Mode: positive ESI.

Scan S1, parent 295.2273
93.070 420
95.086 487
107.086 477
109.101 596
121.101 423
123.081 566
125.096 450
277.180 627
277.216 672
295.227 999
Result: The ion is C18H31O3+. RT 6.7 min.

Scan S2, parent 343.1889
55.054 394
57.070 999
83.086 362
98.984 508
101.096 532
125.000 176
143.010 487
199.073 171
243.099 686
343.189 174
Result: Ion C14H32O7P+, likely [M+H]+ of C14H31O7P; structure open. RT 6.8 min.
Chance of each structure for C14H31O7P [M+H]+: bis(2-butoxyethyl) 2-hydroxyethyl phosphate, CCCCOCCOP(=O)(OCCO)OCCOCCCC, p=30%; CCCCOCCOCCOP(=O)(O)OCCOCCCC (in silico), p=11%; not listed, p=59%

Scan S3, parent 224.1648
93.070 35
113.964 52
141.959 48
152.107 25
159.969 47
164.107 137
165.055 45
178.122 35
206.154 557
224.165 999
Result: Ion C13H22NO2+, likely [M+H]+ of C13H21NO2; structure open. RT 6.8 min.

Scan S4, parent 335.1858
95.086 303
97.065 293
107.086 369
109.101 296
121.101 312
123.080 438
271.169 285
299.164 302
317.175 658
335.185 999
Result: The ion is C19H27O5+. RT 6.8 min.

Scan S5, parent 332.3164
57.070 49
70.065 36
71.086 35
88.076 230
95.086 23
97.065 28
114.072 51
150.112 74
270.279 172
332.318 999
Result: The ion is C19H42NO3+. RT 6.8 min.

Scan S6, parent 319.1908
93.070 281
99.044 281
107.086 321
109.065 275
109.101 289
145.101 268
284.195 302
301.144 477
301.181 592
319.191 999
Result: The ion is C19H27O4+. RT 6.8 min.

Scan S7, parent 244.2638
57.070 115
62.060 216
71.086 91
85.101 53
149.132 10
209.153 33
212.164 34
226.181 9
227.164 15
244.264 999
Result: Ion C15H34NO+, likely [M+H]+ of C15H33NO; structure open. RT 6.9 min.
Chance of each structure for C15H33NO [M+H]+: 2-(tridecan-2-ylamino)ethanol, CCCCCCCCCCCC(C)NCCO, p=15%; not listed, p=85%

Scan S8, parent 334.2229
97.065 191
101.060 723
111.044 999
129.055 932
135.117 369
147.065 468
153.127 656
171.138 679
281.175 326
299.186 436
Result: Ion C16H32NO6+, likely [M+NH4]+ of C16H28O6; structure open. RT 6.9 min.
Chance of each structure for C16H28O6 [M+NH4]+: O=C(O)CCCCCCCCCOC(=O)CCCCC(=O)O (in silico), p=17%; not listed, p=83%

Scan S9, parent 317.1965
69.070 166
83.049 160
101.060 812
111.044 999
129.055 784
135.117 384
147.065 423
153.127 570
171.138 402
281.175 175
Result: Level 3: related to the [M+H]+ ion of 3-hydroxydecanoyl glutamic acid, CCCCCCCC(O)CC(=O)NC(CCC(=O)O)C(=O)O, with +CH -N (-0.9952 Da). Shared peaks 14, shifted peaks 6. Formula C16H28O6, [M+H]+. The scaffold is a hypothesis. RT 6.9 min.

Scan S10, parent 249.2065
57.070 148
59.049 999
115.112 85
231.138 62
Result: Ion C13H29O4+, likely [M+H]+ of C13H28O4; structure open. Class: Organooxygen compounds. RT 7.0 min.
Chance of each structure for C13H28O4 [M+H]+: 2-[2-(2-butoxypropoxy)propoxy]propan-1-ol, CCCCOC(C)COC(C)COC(C)CO, p=6%; 3-[3-(3-butoxypropoxy)propoxy]propan-1-ol, CCCCOCCCOCCCOCCCO, p=6%; not listed, p=88%

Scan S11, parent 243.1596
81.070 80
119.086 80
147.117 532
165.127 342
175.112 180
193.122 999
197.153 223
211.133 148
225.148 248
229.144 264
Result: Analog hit: Methyl jasmonate | CCC=CCC1C(=O)CCC1CC(=O)OC | [M+H]+ | delta +18.0106 | +H2O. (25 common, 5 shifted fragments) That gives C13H23O4+. The link is tentative. RT 7.0 min.

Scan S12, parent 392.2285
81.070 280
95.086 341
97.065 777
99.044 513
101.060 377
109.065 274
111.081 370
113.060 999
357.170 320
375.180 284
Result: Ion C18H34NO8+, likely [M+NH4]+ of C18H30O8; structure open. RT 7.0 min.

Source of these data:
Source given for the study: environmental samples
MS platform: Q Exactive
Preparation in this study: Seawater (200 L) filtered, acidified, solid phase extracted (PPL), eluted; analysed by LC-MS/MS in positive mode, data-dependent acquisition, Q Exactive.
Run details: extract: solid phase extraction (PPL); method: positive mode, MS2 DDA, Q Exactive; setting: pier surface seawater; material: surface seawater dissolved organic matter
Study: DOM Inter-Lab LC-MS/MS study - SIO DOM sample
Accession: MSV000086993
